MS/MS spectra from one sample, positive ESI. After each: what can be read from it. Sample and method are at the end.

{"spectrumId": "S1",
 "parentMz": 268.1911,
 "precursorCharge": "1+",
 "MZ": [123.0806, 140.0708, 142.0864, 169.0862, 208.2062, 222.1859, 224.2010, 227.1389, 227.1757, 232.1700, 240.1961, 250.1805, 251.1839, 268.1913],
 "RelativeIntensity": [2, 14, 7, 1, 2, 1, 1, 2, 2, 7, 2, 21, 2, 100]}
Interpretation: Composition C15H26NO3+; not identified further. RT = 325 s.
Peak formulas, by exact mass: 123.0806 C8H11O+ | 140.0708 C7H10NO2+ | 142.0864 C7H12NO2+ | 169.0862 C9H13O3+ loss of C6H13N | 222.1859 C14H24NO+ loss of CH2O2 | 224.2010 C14H26NO+ loss of CO2 | 232.1700 C15H22NO+ loss of 2 H2O | 240.1961 C14H26NO2+ loss of CO | 250.1805 C15H24NO2+ loss of H2O | 268.1913 C15H26NO3+ precursor

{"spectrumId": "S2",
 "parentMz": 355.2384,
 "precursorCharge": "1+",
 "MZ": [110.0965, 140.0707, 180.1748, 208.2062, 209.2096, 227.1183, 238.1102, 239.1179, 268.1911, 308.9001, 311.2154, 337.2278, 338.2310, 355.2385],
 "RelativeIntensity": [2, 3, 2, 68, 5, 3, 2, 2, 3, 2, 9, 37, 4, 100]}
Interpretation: Composition C22H31N2O2+; not identified further. RT = 328 s.
Peak formulas, by exact mass: 140.0707 C7H10NO2+ | 208.2062 C14H26N+ | 227.1183 C14H15N2O+ | 337.2278 C22H29N2O+ loss of H2O | 355.2385 C22H31N2O2+ precursor

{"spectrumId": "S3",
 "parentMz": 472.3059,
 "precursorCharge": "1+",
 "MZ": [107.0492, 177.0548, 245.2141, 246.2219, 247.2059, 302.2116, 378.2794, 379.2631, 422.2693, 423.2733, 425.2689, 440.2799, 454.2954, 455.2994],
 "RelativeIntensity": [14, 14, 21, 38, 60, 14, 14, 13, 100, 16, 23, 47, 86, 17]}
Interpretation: Composition C28H42NO5+; not identified further. RT = 330 s.
Peak formulas, by exact mass: 107.0492 C7H7O+ | 177.0548 C10H9O3+ | 245.2141 C17H27N+• | 246.2219 C17H28N+ | 247.2059 C17H27O+ | 302.2116 C19H28NO2+ | 378.2794 C26H36NO+ loss of C2H6O4 | 379.2631 C26H35O2+ loss of C2H7NO3 | 422.2693 C27H36NO3+ loss of CH6O2 | 425.2689 C27H37O4+ loss of CH5NO | 440.2799 C27H38NO4+ loss of CH4O | 454.2954 C28H40NO4+ loss of H2O

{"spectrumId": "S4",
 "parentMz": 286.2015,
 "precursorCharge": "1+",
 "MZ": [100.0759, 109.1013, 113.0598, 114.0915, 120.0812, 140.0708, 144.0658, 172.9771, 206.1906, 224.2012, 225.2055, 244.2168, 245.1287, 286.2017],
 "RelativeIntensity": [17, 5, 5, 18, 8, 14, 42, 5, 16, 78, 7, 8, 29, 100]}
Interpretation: Composition C15H28NO4+; not identified further. RT = 333 s.
Peak formulas, by exact mass: 100.0759 C5H10NO+ | 109.1013 C8H13+ | 113.0598 C6H9O2+ | 114.0915 C6H12NO+ | 120.0812 C8H10N+ | 140.0708 C7H10NO2+ | 144.0658 C6H10NO3+ | 206.1906 C14H24N+ loss of CH4O4 | 224.2012 C14H26NO+ loss of CH2O3 | 286.2017 C15H28NO4+ precursor

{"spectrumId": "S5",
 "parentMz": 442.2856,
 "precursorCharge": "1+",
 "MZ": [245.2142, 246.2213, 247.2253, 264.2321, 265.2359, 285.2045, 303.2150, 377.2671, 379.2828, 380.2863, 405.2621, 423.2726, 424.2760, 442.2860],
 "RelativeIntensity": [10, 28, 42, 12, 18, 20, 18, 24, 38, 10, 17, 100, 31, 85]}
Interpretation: Unassigned. RT = 335 s

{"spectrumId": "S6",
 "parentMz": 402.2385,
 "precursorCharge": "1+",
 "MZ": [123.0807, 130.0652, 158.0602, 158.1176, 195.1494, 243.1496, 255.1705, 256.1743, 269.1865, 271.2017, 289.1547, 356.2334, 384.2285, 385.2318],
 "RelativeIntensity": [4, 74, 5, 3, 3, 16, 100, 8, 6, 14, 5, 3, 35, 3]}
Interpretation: Likely formula C22H31N3O4 ([M+H]+, ion C22H32N3O4+). Likely class: Carboxylic acids and derivatives. RT = 338 s.
Peak formulas, by exact mass: 130.0652 C9H8N+ | 158.0602 C10H8NO+ | 243.1496 C15H19N2O+ | 255.1705 C13H23N2O3+ | 269.1865 C14H25N2O3+ | 271.2017 C14H27N2O3+ | 289.1547 C16H21N2O3+ | 384.2285 C22H30N3O3+ loss of H2O

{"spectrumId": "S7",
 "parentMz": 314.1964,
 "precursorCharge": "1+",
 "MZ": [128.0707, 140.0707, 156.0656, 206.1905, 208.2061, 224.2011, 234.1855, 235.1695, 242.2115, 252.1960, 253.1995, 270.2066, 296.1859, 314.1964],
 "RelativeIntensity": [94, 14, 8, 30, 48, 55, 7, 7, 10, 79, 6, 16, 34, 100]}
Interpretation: Composition C16H28NO5+; not identified further. RT = 344 s.
Peak formulas, by exact mass: 128.0707 C6H10NO2+ | 140.0707 C7H10NO2+ | 156.0656 C7H10NO3+ | 206.1905 C14H24N+ | 208.2061 C14H26N+ | 224.2011 C14H26NO+ loss of C2H2O4 | 234.1855 C15H24NO+ loss of CH4O4 | 235.1695 C15H23O2+ loss of CH5NO3 | 242.2115 C14H28NO2+ loss of C2O3 | 252.1960 C15H26NO2+ loss of CH2O3 | 270.2066 C15H28NO3+ loss of CO2 | 296.1859 C16H26NO4+ loss of H2O | 314.1964 C16H28NO5+ precursor

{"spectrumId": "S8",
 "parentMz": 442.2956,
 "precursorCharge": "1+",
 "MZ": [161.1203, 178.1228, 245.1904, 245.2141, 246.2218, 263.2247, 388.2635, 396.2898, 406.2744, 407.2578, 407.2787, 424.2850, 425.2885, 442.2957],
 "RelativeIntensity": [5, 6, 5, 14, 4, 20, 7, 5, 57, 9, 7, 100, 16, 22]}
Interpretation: Likely formula C27H39NO4 ([M+H]+, ion C27H40NO4+). RT = 345 s.
Peak formulas, by exact mass: 178.1228 C11H16NO+ | 245.1904 C17H25O+ | 245.2141 C17H27N+• | 246.2218 C17H28N+ | 263.2247 C17H29NO+• | 388.2635 C27H34NO+ loss of 3 H2O | 396.2898 C26H38NO2+ loss of CH2O2 | 406.2744 C27H36NO2+ loss of 2 H2O | 407.2578 C27H35O3+ loss of H2O + NH3 | 424.2850 C27H38NO3+ loss of H2O | 442.2957 C27H40NO4+ precursor

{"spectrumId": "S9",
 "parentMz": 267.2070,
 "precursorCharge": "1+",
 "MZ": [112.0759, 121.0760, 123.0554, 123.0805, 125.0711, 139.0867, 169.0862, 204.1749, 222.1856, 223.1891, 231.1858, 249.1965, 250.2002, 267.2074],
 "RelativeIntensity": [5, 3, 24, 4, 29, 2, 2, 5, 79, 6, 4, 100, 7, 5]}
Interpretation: Likely formula C15H26N2O2 ([M+H]+, ion C15H27N2O2+). RT = 347 s.
Peak formulas, by exact mass: 112.0759 C6H10NO+ | 123.0554 C6H7N2O+ | 125.0711 C6H9N2O+ | 204.1749 C14H22N+ loss of CH5NO2 | 222.1856 C14H24NO+ loss of CH3NO | 231.1858 C15H23N2+ loss of 2 H2O | 249.1965 C15H25N2O+ loss of H2O | 267.2074 C15H27N2O2+ precursor

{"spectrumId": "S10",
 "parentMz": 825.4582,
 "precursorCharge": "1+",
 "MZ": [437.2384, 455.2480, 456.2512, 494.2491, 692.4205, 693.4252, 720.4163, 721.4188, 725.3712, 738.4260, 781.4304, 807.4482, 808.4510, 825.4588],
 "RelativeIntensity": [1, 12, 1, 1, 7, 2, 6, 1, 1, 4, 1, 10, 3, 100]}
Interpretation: Unknown. RT = 349 s

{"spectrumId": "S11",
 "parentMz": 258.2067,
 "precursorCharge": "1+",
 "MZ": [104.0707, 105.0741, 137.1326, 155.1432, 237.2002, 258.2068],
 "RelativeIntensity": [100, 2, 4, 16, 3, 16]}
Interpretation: Likely formula C14H27NO3 ([M+H]+, ion C14H28NO3+). RT = 355 s.
Peak formulas, by exact mass: 104.0707 C4H10NO2+ | 155.1432 C10H19O+ | 258.2068 C14H28NO3+ precursor

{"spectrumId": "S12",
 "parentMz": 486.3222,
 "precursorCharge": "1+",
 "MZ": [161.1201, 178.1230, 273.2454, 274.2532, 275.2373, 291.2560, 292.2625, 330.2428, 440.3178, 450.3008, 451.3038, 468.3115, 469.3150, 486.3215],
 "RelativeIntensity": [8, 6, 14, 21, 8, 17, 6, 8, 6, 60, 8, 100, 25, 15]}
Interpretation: Composition C29H44NO5+; not identified further. RT = 359 s.
Peak formulas, by exact mass: 178.1230 C11H16NO+ | 273.2454 C19H31N+• | 274.2532 C19H32N+ | 275.2373 C19H31O+ | 291.2560 C19H33NO+• | 330.2428 C21H32NO2+ | 440.3178 C28H42NO3+ loss of CH2O2 | 450.3008 C29H40NO3+ loss of 2 H2O | 468.3115 C29H42NO4+ loss of H2O | 486.3215 C29H44NO5+ precursor

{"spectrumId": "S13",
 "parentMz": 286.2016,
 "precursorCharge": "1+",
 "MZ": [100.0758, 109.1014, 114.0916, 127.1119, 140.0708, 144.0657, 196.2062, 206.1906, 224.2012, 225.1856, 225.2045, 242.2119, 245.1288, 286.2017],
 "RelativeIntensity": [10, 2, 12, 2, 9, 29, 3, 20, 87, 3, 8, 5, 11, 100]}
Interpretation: Composition C15H28NO4+; not identified further. RT = 359 s.
Peak formulas, by exact mass: 100.0758 C5H10NO+ | 114.0916 C6H12NO+ | 140.0708 C7H10NO2+ | 144.0657 C6H10NO3+ | 206.1906 C14H24N+ loss of CH4O4 | 224.2012 C14H26NO+ loss of CH2O3 | 242.2119 C14H28NO2+ loss of CO2 | 286.2017 C15H28NO4+ precursor

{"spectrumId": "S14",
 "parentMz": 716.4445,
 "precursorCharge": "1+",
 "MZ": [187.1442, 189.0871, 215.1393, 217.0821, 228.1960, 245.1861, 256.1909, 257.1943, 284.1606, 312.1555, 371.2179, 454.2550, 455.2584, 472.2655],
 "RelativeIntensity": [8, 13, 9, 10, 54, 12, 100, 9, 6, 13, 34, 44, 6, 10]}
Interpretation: Likely formula C34H61N5O11 ([M+H]+, ion C34H62N5O11+). RT = 361 s.
Peak formulas, by exact mass: 187.1442 C9H19N2O2+ | 189.0871 C7H13N2O4+ | 215.1393 C10H19N2O3+ | 217.0821 C8H13N2O5+ | 228.1960 C13H26NO2+ | 245.1861 C12H25N2O3+ | 256.1909 C14H26NO3+ | 284.1606 C13H22N3O4+ | 312.1555 C14H22N3O5+ | 371.2179 C18H31N2O6+ | 454.2550 C22H36N3O7+ | 472.2655 C22H38N3O8+

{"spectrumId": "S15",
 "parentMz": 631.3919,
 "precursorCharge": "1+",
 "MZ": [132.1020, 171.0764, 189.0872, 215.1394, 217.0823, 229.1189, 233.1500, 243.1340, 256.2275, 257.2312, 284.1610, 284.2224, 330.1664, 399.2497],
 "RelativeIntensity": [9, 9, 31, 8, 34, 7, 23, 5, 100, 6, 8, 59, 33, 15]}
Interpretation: Likely formula C30H54N4O10 ([M+H]+, ion C30H55N4O10+). RT = 369 s.
Peak formulas, by exact mass: 132.1020 C6H14NO2+ | 171.0764 C7H11N2O3+ | 189.0872 C7H13N2O4+ | 215.1394 C10H19N2O3+ | 217.0823 C8H13N2O5+ | 229.1189 C10H17N2O4+ | 233.1500 C10H21N2O4+ | 243.1340 C11H19N2O4+ | 256.2275 C15H30NO2+ | 284.1610 C13H22N3O4+ | 284.2224 C16H30NO3+ | 330.1664 C14H24N3O6+ | 399.2497 C20H35N2O6+

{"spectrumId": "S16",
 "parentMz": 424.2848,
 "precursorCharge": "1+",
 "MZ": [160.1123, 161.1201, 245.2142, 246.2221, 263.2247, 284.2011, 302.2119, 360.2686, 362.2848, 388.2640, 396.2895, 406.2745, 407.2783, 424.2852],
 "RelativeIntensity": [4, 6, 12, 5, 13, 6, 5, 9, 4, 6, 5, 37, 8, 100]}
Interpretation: Best ion formula, uncertain: C27H38NO3+. RT = 371 s.
Peak formulas, by exact mass: 160.1123 C11H14N+ | 161.1201 C11H15N+• | 245.2142 C17H27N+• | 246.2221 C17H28N+ | 263.2247 C17H29NO+• | 284.2011 C19H26NO+ | 302.2119 C19H28NO2+ | 360.2686 C26H34N+ loss of CH2O2 + H2O | 362.2848 C26H36N+ loss of CH2O3 | 388.2640 C27H34NO+ loss of 2 H2O | 396.2895 C26H38NO2+ loss of CO | 406.2745 C27H36NO2+ loss of H2O | 424.2852 C27H38NO3+ precursor

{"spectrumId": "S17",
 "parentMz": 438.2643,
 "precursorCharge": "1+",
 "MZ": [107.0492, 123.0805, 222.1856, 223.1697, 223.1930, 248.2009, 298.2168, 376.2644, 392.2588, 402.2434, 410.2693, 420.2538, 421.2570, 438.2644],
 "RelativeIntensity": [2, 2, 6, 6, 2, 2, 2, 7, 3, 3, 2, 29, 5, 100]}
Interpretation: Composition C27H36NO4+; not identified further. RT = 374 s.
Peak formulas, by exact mass: 107.0492 C7H7O+ | 123.0805 C8H11O+ | 222.1856 C14H24NO+ | 223.1697 C14H23O2+ | 248.2009 C16H26NO+ | 298.2168 C20H28NO+ | 376.2644 C26H34NO+ loss of CH2O3 | 392.2588 C26H34NO2+ loss of CH2O2 | 402.2434 C27H32NO2+ loss of 2 H2O | 410.2693 C26H36NO3+ loss of CO | 420.2538 C27H34NO3+ loss of H2O | 438.2644 C27H36NO4+ precursor

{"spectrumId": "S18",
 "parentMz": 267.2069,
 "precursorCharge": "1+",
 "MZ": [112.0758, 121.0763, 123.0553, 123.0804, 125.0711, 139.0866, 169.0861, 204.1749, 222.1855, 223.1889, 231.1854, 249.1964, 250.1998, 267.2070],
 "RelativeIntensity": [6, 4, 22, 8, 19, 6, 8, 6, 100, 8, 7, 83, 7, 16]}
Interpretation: Likely formula C15H26N2O2 ([M+H]+, ion C15H27N2O2+). RT = 378 s.
Peak formulas, by exact mass: 112.0758 C6H10NO+ | 121.0763 C7H9N2+ | 123.0553 C6H7N2O+ | 123.0804 C8H11O+ | 125.0711 C6H9N2O+ | 139.0866 C7H11N2O+ | 204.1749 C14H22N+ loss of CH5NO2 | 222.1855 C14H24NO+ loss of CH3NO | 231.1854 C15H23N2+ loss of 2 H2O | 249.1964 C15H25N2O+ loss of H2O | 267.2070 C15H27N2O2+ precursor

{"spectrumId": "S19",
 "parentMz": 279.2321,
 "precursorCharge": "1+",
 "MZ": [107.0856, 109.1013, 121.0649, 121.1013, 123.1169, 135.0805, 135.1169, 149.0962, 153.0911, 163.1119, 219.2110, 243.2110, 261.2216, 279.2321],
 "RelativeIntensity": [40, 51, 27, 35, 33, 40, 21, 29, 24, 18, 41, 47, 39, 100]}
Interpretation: Composition C18H31O2+; not identified further. RT = 381 s.
Peak formulas, by exact mass: 107.0856 C8H11+ | 109.1013 C8H13+ | 121.0649 C8H9O+ | 121.1013 C9H13+ | 123.1169 C9H15+ | 135.0805 C9H11O+ | 135.1169 C10H15+ | 149.0962 C10H13O+ | 153.0911 C9H13O2+ | 163.1119 C11H15O+ | 219.2110 C16H27+ loss of C2H4O2 | 243.2110 C18H27+ loss of 2 H2O | 261.2216 C18H29O+ loss of H2O | 279.2321 C18H31O2+ precursor

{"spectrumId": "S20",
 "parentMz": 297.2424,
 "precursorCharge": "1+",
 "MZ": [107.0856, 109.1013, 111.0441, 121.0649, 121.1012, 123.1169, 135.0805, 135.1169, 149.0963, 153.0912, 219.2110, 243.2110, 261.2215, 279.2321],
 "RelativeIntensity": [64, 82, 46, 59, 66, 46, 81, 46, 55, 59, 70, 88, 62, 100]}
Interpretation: Composition C18H33O3+; not identified further. RT = 381 s.
Peak formulas, by exact mass: 107.0856 C8H11+ | 109.1013 C8H13+ | 111.0441 C6H7O2+ | 121.0649 C8H9O+ | 121.1012 C9H13+ | 123.1169 C9H15+ | 135.0805 C9H11O+ | 135.1169 C10H15+ | 149.0963 C10H13O+ | 153.0912 C9H13O2+ | 219.2110 C16H27+ loss of C2H6O3 | 243.2110 C18H27+ loss of 3 H2O | 261.2215 C18H29O+ loss of 2 H2O | 279.2321 C18H31O2+ loss of H2O

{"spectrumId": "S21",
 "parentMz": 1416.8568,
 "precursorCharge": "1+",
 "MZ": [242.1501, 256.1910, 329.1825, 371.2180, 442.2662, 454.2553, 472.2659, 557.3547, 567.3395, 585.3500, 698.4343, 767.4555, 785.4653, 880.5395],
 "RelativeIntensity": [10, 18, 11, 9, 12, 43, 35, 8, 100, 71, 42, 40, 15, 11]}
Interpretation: No annotation. RT = 401 s

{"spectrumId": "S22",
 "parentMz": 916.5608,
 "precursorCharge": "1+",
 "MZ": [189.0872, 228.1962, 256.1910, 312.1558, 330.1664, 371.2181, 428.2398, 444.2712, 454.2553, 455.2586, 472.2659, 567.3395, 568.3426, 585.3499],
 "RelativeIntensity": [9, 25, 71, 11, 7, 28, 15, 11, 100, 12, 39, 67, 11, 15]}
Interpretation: No annotation. RT = 401 s

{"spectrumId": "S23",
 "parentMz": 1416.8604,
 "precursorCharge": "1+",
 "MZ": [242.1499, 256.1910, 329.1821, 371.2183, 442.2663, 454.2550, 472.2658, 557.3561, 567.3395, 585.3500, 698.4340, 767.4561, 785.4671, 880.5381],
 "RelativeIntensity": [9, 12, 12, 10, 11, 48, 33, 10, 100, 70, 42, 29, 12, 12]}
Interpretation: No annotation. RT = 401 s

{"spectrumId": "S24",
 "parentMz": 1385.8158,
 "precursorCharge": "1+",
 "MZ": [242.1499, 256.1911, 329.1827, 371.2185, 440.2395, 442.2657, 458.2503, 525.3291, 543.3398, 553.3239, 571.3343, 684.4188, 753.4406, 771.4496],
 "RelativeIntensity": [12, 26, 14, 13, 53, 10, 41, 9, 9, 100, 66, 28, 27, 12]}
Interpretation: Not annotated. RT = 403 s

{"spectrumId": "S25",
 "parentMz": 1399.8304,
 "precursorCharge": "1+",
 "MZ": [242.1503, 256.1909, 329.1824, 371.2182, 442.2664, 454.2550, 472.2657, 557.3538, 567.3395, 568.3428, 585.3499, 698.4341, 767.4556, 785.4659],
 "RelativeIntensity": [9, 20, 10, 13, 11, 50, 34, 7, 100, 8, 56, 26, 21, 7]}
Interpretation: No confident match or formula. RT = 406 s

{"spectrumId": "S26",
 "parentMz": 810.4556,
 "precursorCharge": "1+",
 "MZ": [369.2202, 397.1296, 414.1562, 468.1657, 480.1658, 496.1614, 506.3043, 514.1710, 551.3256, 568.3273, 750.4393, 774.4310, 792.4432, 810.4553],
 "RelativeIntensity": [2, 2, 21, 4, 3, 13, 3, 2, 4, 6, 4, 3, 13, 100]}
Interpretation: No confident match or formula. RT = 407 s

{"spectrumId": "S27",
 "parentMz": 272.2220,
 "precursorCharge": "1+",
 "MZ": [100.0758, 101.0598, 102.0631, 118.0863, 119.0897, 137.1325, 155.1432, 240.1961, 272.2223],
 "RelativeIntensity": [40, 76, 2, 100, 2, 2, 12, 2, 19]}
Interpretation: Likely formula C15H29NO3 ([M+H]+, ion C15H30NO3+). RT = 408 s.
Peak formulas, by exact mass: 100.0758 C5H10NO+ | 101.0598 C5H9O2+ | 118.0863 C5H12NO2+ | 155.1432 C10H19O+ | 272.2223 C15H30NO3+ precursor

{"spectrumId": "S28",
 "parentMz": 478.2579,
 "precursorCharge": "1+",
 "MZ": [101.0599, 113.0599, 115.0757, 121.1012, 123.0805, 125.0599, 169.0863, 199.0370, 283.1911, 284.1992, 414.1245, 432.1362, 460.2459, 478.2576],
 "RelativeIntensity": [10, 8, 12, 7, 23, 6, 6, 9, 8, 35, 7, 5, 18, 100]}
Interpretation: Composition C27H37NNaO5+; not identified further. Another ion of the same compound would help confirm this. RT = 409 s.
Peak formulas, by exact mass: 101.0599 C5H9O2+ | 113.0599 C6H9O2+ | 115.0757 C6H11O2+ | 121.1012 C9H13+ | 123.0805 C8H11O+ | 125.0599 C7H9O2+ | 169.0863 C9H13O3+ | 199.0370 C10H8NaO3+ | 283.1911 C16H27O4+ | 284.1992 C17H27NNaO+ | 460.2459 C27H35NNaO4+ loss of H2O | 478.2576 C27H37NNaO5+ precursor

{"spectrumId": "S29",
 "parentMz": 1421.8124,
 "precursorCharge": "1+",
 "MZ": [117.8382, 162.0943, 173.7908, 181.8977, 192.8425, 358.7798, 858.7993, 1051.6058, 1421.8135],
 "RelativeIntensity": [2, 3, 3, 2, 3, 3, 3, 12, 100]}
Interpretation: No annotation. RT = 412 s

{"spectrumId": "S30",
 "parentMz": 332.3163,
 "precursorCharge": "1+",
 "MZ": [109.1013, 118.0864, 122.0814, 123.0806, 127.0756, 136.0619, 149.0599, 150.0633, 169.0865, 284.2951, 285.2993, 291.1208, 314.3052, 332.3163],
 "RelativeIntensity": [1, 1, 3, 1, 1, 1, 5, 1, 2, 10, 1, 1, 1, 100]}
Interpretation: Best ion formula, uncertain: C19H42NO3+. RT = 414 s.
Peak formulas, by exact mass: 109.1013 C8H13+ | 118.0864 C5H12NO2+ | 122.0814 C4H12NO3+ | 123.0806 C8H11O+ | 127.0756 C7H11O2+ | 284.2951 C18H38NO+ loss of CH4O2 | 314.3052 C19H40NO2+ loss of H2O | 332.3163 C19H42NO3+ precursor

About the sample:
Source: Pseudomonas sp. GM24
Acquired on: Q Exactive
Preparation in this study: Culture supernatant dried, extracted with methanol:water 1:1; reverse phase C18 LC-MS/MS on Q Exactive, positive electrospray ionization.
This injection: method: C18 reverse phase, positive mode, Q Exactive; extract: methanol-water (1:1); material: culture supernatant; strain: Pseudomonas sp. GM24; medium: R2A
Title: Populus trees 153 microbial isolates
